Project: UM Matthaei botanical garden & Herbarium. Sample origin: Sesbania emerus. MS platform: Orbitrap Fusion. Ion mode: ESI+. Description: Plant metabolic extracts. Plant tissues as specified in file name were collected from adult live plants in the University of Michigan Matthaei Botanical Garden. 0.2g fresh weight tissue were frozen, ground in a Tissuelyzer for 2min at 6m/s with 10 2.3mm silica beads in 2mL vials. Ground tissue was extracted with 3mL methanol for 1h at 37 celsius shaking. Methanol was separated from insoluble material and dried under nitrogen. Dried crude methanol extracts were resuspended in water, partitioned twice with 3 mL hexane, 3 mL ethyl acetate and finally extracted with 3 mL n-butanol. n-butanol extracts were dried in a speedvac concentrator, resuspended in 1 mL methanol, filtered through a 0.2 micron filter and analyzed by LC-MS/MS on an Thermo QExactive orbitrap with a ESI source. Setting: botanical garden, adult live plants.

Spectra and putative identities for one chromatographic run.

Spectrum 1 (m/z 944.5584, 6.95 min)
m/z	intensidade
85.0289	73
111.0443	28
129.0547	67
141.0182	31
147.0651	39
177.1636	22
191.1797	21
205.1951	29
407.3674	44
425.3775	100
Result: [M+NH4]+ of C48H78O17; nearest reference CC1OC(OC2C(OC3C(OC4CCC5(C)C(CCC6(C)C5CC=C5C7CC(C)(C)CC(O)C7(C)CCC56C)C4(C)C)OC(C(=O)O)C(O)C3O)OC(CO)C(O)C2O)C(O)C(O)C1O, or a close isomer. (Lipids and lipid-like molecules / Prenol lipids).
Peak assignments: 85.0289 = C4H5O2+; 111.0443 = C6H7O2+; 129.0547 = C6H9O3+; 141.0182 = C6H5O4+; 147.0651 = C6H11O4+; 177.1636 = C13H21+; 191.1797 = C14H23+; 205.1951 = C15H25+; 407.3674 = C30H47+; 425.3775 = C30H49O+

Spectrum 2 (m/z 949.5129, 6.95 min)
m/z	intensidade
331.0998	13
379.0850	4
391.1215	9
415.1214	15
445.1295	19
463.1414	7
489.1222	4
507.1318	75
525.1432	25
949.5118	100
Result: Level 3: C48H78O17 | [M+Na]+ | CC1OC(OC2C(OC3C(OC4CCC5(C)C(CCC6(C)C5CC=C5C7CC(C)(C)CC(O)C7(C)CCC56C)C4(C)C)OC(C(=O)O)C(O)C3O)OC(CO)C(O)C2O)C(O)C(O)C1O or isomer. (Lipids and lipid-like molecules > Prenol lipids).
Peak assignments: 331.0998 = C12H20NaO9+; 379.0850 = C12H20NaO12+; 391.1215 = C14H24NaO11+; 415.1214 = C16H24NaO11+; 445.1295 = C26H21O7+; 463.1414 = C17H28NaO13+; 507.1318 = C18H28NaO15+; 949.5118 = C48H78NaO17+ (precursor)

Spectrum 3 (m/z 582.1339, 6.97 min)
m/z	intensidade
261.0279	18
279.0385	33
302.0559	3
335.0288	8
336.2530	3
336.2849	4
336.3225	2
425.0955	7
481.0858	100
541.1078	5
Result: Not annotated.

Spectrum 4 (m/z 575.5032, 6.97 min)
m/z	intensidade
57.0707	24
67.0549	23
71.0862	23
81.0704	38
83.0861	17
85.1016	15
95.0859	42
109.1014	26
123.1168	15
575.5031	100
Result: Ion formula C37H67O4+; adduct and structure open. Likely class: Glycerolipids.
Peak assignments: 57.0707 = C4H9+; 67.0549 = C5H7+; 71.0862 = C5H11+; 81.0704 = C6H9+; 83.0861 = C6H11+; 85.1016 = C6H13+; 95.0859 = C7H11+; 109.1014 = C8H13+; 123.1168 = C9H15+; 575.5031 = C37H67O4+ (precursor)

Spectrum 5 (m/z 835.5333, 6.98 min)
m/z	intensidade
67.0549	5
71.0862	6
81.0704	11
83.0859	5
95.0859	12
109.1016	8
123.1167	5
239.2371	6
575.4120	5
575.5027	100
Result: Ion C43H80O13P+, likely [M+H]+ of C43H79O13P; structure open. Likely class: Glycerophospholipids.
Peak assignments: 67.0549 = C5H7+; 71.0862 = C5H11+; 81.0704 = C6H9+; 83.0859 = C6H11+; 95.0859 = C7H11+; 109.1016 = C8H13+; 123.1167 = C9H15+; 239.2371 = C16H31O+; 575.5027 = C37H67O4+

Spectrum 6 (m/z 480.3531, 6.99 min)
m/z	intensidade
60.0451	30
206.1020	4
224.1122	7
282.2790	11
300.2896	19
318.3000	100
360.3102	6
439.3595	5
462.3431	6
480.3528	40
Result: Ion formula C24H50NO8+; adduct and structure open.
Peak assignments: 60.0451 = C2H6NO+; 224.1122 = C8H18NO6+; 282.2790 = C18H36NO+ (C6H14O7 lost); 300.2896 = C18H38NO2+ (C6H12O6 lost); 318.3000 = C18H40NO3+ (C6H10O5 lost); 360.3102 = C20H42NO4+ (C4H8O4 lost); 462.3431 = C24H48NO7+ (H2O lost); 480.3528 = C24H50NO8+ (precursor)

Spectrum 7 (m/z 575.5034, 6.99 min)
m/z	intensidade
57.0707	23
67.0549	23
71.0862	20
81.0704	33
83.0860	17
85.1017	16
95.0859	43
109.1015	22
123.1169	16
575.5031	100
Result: Ion C37H67O4+, likely [M+H-H2O]+ of C37H68O5; structure open. Likely class: Glycerolipids.
Peak assignments: 57.0707 = C4H9+; 67.0549 = C5H7+; 71.0862 = C5H11+; 81.0704 = C6H9+; 83.0860 = C6H11+; 85.1017 = C6H13+; 95.0859 = C7H11+; 109.1015 = C8H13+; 123.1169 = C9H15+; 575.5031 = C37H67O4+ (precursor)

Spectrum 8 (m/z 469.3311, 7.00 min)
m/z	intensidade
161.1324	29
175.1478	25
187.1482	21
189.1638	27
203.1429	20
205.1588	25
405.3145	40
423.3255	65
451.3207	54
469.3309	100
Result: Ion formula C30H45O4+; adduct and structure open. Likely class: Prenol lipids.
Peak assignments: 161.1324 = C12H17+; 175.1478 = C13H19+; 187.1482 = C14H19+; 189.1638 = C14H21+; 203.1429 = C14H19O+; 205.1588 = C14H21O+; 405.3145 = C29H41O+ (CH2O2 + H2O lost); 423.3255 = C29H43O2+ (CH2O2 lost); 451.3207 = C30H43O3+ (H2O lost); 469.3309 = C30H45O4+ (precursor)

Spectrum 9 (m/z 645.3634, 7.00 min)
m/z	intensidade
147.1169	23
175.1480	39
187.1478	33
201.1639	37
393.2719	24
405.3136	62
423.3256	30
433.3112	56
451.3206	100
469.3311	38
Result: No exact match. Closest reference: 3-O-Galloylarjungenin, CC1(C)CCC2(C(=O)O)CCC3(C)C(=CCC4C5(C)CC(O)C(OC(=O)c6cc(O)c(O)c(O)c6)C(C)(CO)C5CCC43C)C2C1O ([M+H]+ 657.3633), shifted by -12.0000 (-C). So [M+H]+ of C36H52O10. The formula is firmer than the structure.
Peak assignments: 147.1169 = C11H15+; 175.1480 = C13H19+; 187.1478 = C14H19+; 201.1639 = C15H21+; 405.3136 = C29H41O+; 423.3256 = C29H43O2+; 433.3112 = C30H41O2+; 451.3206 = C30H43O3+ (C6H10O7 lost); 469.3311 = C30H45O4+ (C6H8O6 lost)

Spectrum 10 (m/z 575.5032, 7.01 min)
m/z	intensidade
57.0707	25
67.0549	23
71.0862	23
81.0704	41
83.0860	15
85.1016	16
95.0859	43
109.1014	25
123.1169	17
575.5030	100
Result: Ion formula C37H67O4+; adduct and structure open. Likely class: Glycerolipids.
Peak assignments: 57.0707 = C4H9+; 67.0549 = C5H7+; 71.0862 = C5H11+; 81.0704 = C6H9+; 83.0860 = C6H11+; 85.1016 = C6H13+; 95.0859 = C7H11+; 109.1014 = C8H13+; 123.1169 = C9H15+; 575.5030 = C37H67O4+ (precursor)

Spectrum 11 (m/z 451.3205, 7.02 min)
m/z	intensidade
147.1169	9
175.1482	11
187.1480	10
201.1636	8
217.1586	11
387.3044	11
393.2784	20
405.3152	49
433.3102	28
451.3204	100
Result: C30H42O3, [M+H]+: Dysolenticin B or an isomer (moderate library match). CC(C)=CC1C=C(C2CCC3(C)C4=CCC5C(C)(C)C(=O)CCC5(C)C4CCC23C)C(=O)O1. Compound class: Lipids and lipid-like molecules / Prenol lipids. May be an in-source fragment of 8.
Peak assignments: 147.1169 = C11H15+; 175.1482 = C13H19+; 187.1480 = C14H19+; 201.1636 = C15H21+; 217.1586 = C15H21O+; 387.3044 = C29H39+ (CH2O2 + H2O lost); 405.3152 = C29H41O+ (CH2O2 lost); 433.3102 = C30H41O2+ (H2O lost); 451.3204 = C30H43O3+ (precursor)

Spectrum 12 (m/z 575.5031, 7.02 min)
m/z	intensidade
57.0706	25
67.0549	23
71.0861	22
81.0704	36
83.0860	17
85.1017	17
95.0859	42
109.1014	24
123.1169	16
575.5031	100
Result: Ion C37H67O4+, likely [M+H-H2O]+ of C37H68O5; structure open. Likely class: Glycerolipids.
Peak assignments: 57.0706 = C4H9+; 67.0549 = C5H7+; 71.0861 = C5H11+; 81.0704 = C6H9+; 83.0860 = C6H11+; 85.1017 = C6H13+; 95.0859 = C7H11+; 109.1014 = C8H13+; 123.1169 = C9H15+; 575.5031 = C37H67O4+ (precursor)

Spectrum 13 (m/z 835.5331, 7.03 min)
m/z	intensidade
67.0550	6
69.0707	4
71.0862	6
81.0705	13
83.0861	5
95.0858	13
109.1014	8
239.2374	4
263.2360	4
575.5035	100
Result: Ion C43H80O13P+, likely [M+H]+ of C43H79O13P; structure open. Likely class: Glycerophospholipids.
Peak assignments: 67.0550 = C5H7+; 71.0862 = C5H11+; 81.0705 = C6H9+; 83.0861 = C6H11+; 95.0858 = C7H11+; 109.1014 = C8H13+; 239.2374 = C16H31O+; 263.2360 = C18H31O+; 575.5035 = C37H67O4+

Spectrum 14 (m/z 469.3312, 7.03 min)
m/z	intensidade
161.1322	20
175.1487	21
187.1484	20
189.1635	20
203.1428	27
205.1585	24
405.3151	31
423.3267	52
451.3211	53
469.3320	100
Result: Ion formula C30H45O4+; adduct and structure open. Likely class: Prenol lipids.
Peak assignments: 161.1322 = C12H17+; 175.1487 = C13H19+; 187.1484 = C14H19+; 189.1635 = C14H21+; 203.1428 = C14H19O+; 205.1585 = C14H21O+; 405.3151 = C29H41O+ (CH2O2 + H2O lost); 423.3267 = C29H43O2+ (CH2O2 lost); 451.3211 = C30H43O3+ (H2O lost); 469.3320 = C30H45O4+ (precursor)

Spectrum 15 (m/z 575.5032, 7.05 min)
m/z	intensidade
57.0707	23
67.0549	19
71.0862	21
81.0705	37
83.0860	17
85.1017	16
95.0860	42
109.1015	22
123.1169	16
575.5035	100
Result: Ion C37H67O4+, likely [M+H-H2O]+ of C37H68O5; structure open. Likely class: Glycerolipids.
Peak assignments: 57.0707 = C4H9+; 67.0549 = C5H7+; 71.0862 = C5H11+; 81.0705 = C6H9+; 83.0860 = C6H11+; 85.1017 = C6H13+; 95.0860 = C7H11+; 109.1015 = C8H13+; 123.1169 = C9H15+; 575.5035 = C37H67O4+ (precursor)

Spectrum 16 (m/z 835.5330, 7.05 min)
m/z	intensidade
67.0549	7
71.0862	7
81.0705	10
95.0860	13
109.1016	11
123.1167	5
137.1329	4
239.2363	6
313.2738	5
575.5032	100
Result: Ion C43H80O13P+, likely [M+H]+ of C43H79O13P; structure open. Likely class: Glycerophospholipids.
Peak assignments: 67.0549 = C5H7+; 71.0862 = C5H11+; 81.0705 = C6H9+; 95.0860 = C7H11+; 109.1016 = C8H13+; 123.1167 = C9H15+; 137.1329 = C10H17+; 239.2363 = C16H31O+; 313.2738 = C19H37O3+; 575.5032 = C37H67O4+

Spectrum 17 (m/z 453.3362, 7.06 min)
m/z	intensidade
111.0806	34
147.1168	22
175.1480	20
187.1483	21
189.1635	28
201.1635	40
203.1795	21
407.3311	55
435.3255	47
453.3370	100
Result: Ion formula C30H45O3+; adduct and structure open. Likely class: Prenol lipids.
Peak assignments: 111.0806 = C7H11O+; 147.1168 = C11H15+; 175.1480 = C13H19+; 187.1483 = C14H19+; 189.1635 = C14H21+; 201.1635 = C15H21+; 203.1795 = C15H23+; 407.3311 = C29H43O+ (CH2O2 lost); 435.3255 = C30H43O2+ (H2O lost); 453.3370 = C30H45O3+ (precursor)

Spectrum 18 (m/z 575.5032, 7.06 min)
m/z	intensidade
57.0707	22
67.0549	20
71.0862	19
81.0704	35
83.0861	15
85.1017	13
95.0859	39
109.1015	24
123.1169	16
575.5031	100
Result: Ion formula C37H67O4+; adduct and structure open. Likely class: Glycerolipids.
Peak assignments: 57.0707 = C4H9+; 67.0549 = C5H7+; 71.0862 = C5H11+; 81.0704 = C6H9+; 83.0861 = C6H11+; 85.1017 = C6H13+; 95.0859 = C7H11+; 109.1015 = C8H13+; 123.1169 = C9H15+; 575.5031 = C37H67O4+ (precursor)

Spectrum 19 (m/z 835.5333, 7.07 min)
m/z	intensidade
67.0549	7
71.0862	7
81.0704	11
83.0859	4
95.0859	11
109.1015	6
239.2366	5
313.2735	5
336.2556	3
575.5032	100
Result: Ion C43H80O13P+, likely [M+H]+ of C43H79O13P; structure open. Likely class: Glycerophospholipids.
Peak assignments: 67.0549 = C5H7+; 71.0862 = C5H11+; 81.0704 = C6H9+; 95.0859 = C7H11+; 109.1015 = C8H13+; 239.2366 = C16H31O+; 313.2735 = C19H37O3+; 575.5032 = C37H67O4+

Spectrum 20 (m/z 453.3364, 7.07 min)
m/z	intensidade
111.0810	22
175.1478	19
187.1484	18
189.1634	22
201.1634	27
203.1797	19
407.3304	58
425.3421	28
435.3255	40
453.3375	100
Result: Ion formula C30H45O3+; adduct and structure open.
Peak assignments: 111.0810 = C7H11O+; 175.1478 = C13H19+; 187.1484 = C14H19+; 189.1634 = C14H21+; 201.1634 = C15H21+; 203.1797 = C15H23+; 407.3304 = C29H43O+ (CH2O2 lost); 425.3421 = C29H45O2+ (CO lost); 435.3255 = C30H43O2+ (H2O lost); 453.3375 = C30H45O3+ (precursor)

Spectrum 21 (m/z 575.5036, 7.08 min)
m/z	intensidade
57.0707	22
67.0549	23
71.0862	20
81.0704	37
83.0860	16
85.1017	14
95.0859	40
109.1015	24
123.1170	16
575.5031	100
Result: Ion formula C37H67O4+; adduct and structure open. Likely class: Glycerolipids.
Peak assignments: 57.0707 = C4H9+; 67.0549 = C5H7+; 71.0862 = C5H11+; 81.0704 = C6H9+; 83.0860 = C6H11+; 85.1017 = C6H13+; 95.0859 = C7H11+; 109.1015 = C8H13+; 123.1170 = C9H15+; 575.5031 = C37H67O4+ (precursor)

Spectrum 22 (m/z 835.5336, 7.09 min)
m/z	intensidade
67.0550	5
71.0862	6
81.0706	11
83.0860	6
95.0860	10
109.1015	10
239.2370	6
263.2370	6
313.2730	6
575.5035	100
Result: Ion C43H80O13P+, likely [M+H]+ of C43H79O13P; structure open. Likely class: Glycerophospholipids.
Peak assignments: 67.0550 = C5H7+; 71.0862 = C5H11+; 81.0706 = C6H9+; 83.0860 = C6H11+; 95.0860 = C7H11+; 109.1015 = C8H13+; 239.2370 = C16H31O+; 263.2370 = C18H31O+; 313.2730 = C19H37O3+; 575.5035 = C37H67O4+

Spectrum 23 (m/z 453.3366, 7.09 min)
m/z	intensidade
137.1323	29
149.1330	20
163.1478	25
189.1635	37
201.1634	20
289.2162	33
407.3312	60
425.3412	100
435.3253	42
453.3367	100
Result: Ion formula C30H45O3+; adduct and structure open.
Peak assignments: 137.1323 = C10H17+; 149.1330 = C11H17+; 163.1478 = C12H19+; 189.1635 = C14H21+; 201.1634 = C15H21+; 289.2162 = C19H29O2+ (C11H16O lost); 407.3312 = C29H43O+ (CH2O2 lost); 425.3412 = C29H45O2+ (CO lost); 435.3253 = C30H43O2+ (H2O lost); 453.3367 = C30H45O3+ (precursor)

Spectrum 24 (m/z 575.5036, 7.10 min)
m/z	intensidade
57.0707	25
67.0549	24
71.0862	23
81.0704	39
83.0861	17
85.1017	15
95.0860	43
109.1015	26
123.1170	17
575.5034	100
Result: Ion formula C37H67O4+; adduct and structure open. Likely class: Glycerolipids.
Peak assignments: 57.0707 = C4H9+; 67.0549 = C5H7+; 71.0862 = C5H11+; 81.0704 = C6H9+; 83.0861 = C6H11+; 85.1017 = C6H13+; 95.0860 = C7H11+; 109.1015 = C8H13+; 123.1170 = C9H15+; 575.5034 = C37H67O4+ (precursor)

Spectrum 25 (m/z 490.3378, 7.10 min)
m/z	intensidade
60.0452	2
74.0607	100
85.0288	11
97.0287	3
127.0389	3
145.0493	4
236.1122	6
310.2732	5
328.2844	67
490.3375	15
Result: Ion C25H48NO8+; neutral C25H47NO8, RDBE 3; structure open.
Peak assignments: 74.0607 = C3H8NO+; 85.0288 = C4H5O2+; 236.1122 = C9H18NO6+; 310.2732 = C19H36NO2+ (C6H12O6 lost); 328.2844 = C19H38NO3+ (C6H10O5 lost); 490.3375 = C25H48NO8+ (precursor)

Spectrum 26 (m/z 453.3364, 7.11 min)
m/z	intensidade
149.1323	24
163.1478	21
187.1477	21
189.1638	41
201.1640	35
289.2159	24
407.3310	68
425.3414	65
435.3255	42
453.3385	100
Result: Ion formula C30H45O3+; adduct and structure open.
Peak assignments: 149.1323 = C11H17+; 163.1478 = C12H19+; 187.1477 = C14H19+; 189.1638 = C14H21+; 201.1640 = C15H21+; 289.2159 = C19H29O2+ (C11H16O lost); 407.3310 = C29H43O+ (CH2O2 lost); 425.3414 = C29H45O2+ (CO lost); 435.3255 = C30H43O2+ (H2O lost); 453.3385 = C30H45O3+ (precursor)

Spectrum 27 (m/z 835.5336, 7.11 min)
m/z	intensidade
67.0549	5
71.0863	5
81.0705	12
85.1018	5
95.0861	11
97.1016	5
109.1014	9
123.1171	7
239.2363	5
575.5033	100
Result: Ion C43H80O13P+, likely [M+H]+ of C43H79O13P; structure open. Likely class: Glycerophospholipids.
Peak assignments: 67.0549 = C5H7+; 71.0863 = C5H11+; 81.0705 = C6H9+; 85.1018 = C6H13+; 95.0861 = C7H11+; 97.1016 = C7H13+; 109.1014 = C8H13+; 123.1171 = C9H15+; 239.2363 = C16H31O+; 575.5033 = C37H67O4+

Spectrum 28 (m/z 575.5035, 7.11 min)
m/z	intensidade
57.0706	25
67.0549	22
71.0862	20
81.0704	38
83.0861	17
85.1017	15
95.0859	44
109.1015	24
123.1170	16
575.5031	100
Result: Ion C37H67O4+, likely [M+H-H2O]+ of C37H68O5; structure open. Likely class: Glycerolipids.
Peak assignments: 57.0706 = C4H9+; 67.0549 = C5H7+; 71.0862 = C5H11+; 81.0704 = C6H9+; 83.0861 = C6H11+; 85.1017 = C6H13+; 95.0859 = C7H11+; 109.1015 = C8H13+; 123.1170 = C9H15+; 575.5031 = C37H67O4+ (precursor)

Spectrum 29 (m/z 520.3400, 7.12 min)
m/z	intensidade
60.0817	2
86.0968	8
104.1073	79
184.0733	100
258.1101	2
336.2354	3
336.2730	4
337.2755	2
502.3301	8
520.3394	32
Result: lysophosphatidylcholine; LPC 18:2; C26H50NO7P; [M+H]+. The chain is known only by its carbons and double bonds.
Peak assignments: 86.0968 = C5H12N+; 104.1073 = C5H14NO+; 184.0733 = C5H15NO4P+; 502.3301 = C26H49NO6P+ (H2O lost); 520.3394 = C26H51NO7P+ (precursor)

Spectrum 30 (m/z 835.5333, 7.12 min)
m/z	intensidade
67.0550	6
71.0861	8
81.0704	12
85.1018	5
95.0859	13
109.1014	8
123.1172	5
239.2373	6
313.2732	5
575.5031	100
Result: Ion C43H80O13P+, likely [M+H]+ of C43H79O13P; structure open. Likely class: Glycerophospholipids.
Peak assignments: 67.0550 = C5H7+; 71.0861 = C5H11+; 81.0704 = C6H9+; 85.1018 = C6H13+; 95.0859 = C7H11+; 109.1014 = C8H13+; 123.1172 = C9H15+; 239.2373 = C16H31O+; 313.2732 = C19H37O3+; 575.5031 = C37H67O4+

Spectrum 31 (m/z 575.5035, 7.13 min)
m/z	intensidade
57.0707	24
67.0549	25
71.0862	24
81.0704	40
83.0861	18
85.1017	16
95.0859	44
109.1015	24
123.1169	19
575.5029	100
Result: Ion formula C37H67O4+; adduct and structure open. Likely class: Glycerolipids.
Peak assignments: 57.0707 = C4H9+; 67.0549 = C5H7+; 71.0862 = C5H11+; 81.0704 = C6H9+; 83.0861 = C6H11+; 85.1017 = C6H13+; 95.0859 = C7H11+; 109.1015 = C8H13+; 123.1169 = C9H15+; 575.5029 = C37H67O4+ (precursor)

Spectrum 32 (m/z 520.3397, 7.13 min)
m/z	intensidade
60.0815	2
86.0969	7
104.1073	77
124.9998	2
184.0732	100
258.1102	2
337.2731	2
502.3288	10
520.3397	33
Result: Level 3: LPC 18:2 | C26H50NO7P | [M+H]+. Double-bond position and branching are not determined.
Peak assignments: 86.0969 = C5H12N+; 104.1073 = C5H14NO+; 184.0732 = C5H15NO4P+; 502.3288 = C26H49NO6P+ (H2O lost); 520.3397 = C26H51NO7P+ (precursor)

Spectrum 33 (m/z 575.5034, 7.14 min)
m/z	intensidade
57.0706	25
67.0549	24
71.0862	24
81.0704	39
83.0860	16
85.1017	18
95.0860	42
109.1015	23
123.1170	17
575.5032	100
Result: Ion C37H67O4+, likely [M+H-H2O]+ of C37H68O5; structure open. Likely class: Glycerolipids.
Peak assignments: 57.0706 = C4H9+; 67.0549 = C5H7+; 71.0862 = C5H11+; 81.0704 = C6H9+; 83.0860 = C6H11+; 85.1017 = C6H13+; 95.0860 = C7H11+; 109.1015 = C8H13+; 123.1170 = C9H15+; 575.5032 = C37H67O4+ (precursor)

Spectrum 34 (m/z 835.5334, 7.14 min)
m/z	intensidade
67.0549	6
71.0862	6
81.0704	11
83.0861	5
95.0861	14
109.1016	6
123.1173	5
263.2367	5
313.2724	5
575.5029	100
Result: Ion C43H80O13P+, likely [M+H]+ of C43H79O13P; structure open. Likely class: Glycerophospholipids.
Peak assignments: 67.0549 = C5H7+; 71.0862 = C5H11+; 81.0704 = C6H9+; 83.0861 = C6H11+; 95.0861 = C7H11+; 109.1016 = C8H13+; 123.1173 = C9H15+; 263.2367 = C18H31O+; 575.5029 = C37H67O4+

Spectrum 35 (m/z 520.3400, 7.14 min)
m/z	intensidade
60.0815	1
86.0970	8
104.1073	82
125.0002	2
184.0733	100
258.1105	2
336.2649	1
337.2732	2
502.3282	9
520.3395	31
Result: [M+H]+ of LPC 18:2, C26H50NO7P (rule-based lipid annotation). Double-bond position and branching are not determined.
Peak assignments: 86.0970 = C5H12N+; 104.1073 = C5H14NO+; 184.0733 = C5H15NO4P+; 502.3282 = C26H49NO6P+ (H2O lost); 520.3395 = C26H51NO7P+ (precursor)

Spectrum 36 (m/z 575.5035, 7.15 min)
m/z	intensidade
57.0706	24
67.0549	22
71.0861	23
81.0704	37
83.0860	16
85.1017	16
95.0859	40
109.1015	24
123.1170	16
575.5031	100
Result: Ion formula C37H67O4+; adduct and structure open. Likely class: Glycerolipids.
Peak assignments: 57.0706 = C4H9+; 67.0549 = C5H7+; 71.0861 = C5H11+; 81.0704 = C6H9+; 83.0860 = C6H11+; 85.1017 = C6H13+; 95.0859 = C7H11+; 109.1015 = C8H13+; 123.1170 = C9H15+; 575.5031 = C37H67O4+ (precursor)

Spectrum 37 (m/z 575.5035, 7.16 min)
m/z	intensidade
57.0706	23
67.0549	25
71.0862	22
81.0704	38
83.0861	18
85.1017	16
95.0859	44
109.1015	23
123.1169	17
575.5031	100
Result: Ion formula C37H67O4+; adduct and structure open. Likely class: Glycerolipids.
Peak assignments: 57.0706 = C4H9+; 67.0549 = C5H7+; 71.0862 = C5H11+; 81.0704 = C6H9+; 83.0861 = C6H11+; 85.1017 = C6H13+; 95.0859 = C7H11+; 109.1015 = C8H13+; 123.1169 = C9H15+; 575.5031 = C37H67O4+ (precursor)

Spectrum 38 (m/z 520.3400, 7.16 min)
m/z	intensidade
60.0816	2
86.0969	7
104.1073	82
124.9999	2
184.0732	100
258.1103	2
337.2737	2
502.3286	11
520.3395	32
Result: Level 3: LPC 18:2 | C26H50NO7P | [M+H]+. Double-bond position and branching are not determined.
Peak assignments: 86.0969 = C5H12N+; 104.1073 = C5H14NO+; 184.0732 = C5H15NO4P+; 502.3286 = C26H49NO6P+ (H2O lost); 520.3395 = C26H51NO7P+ (precursor)
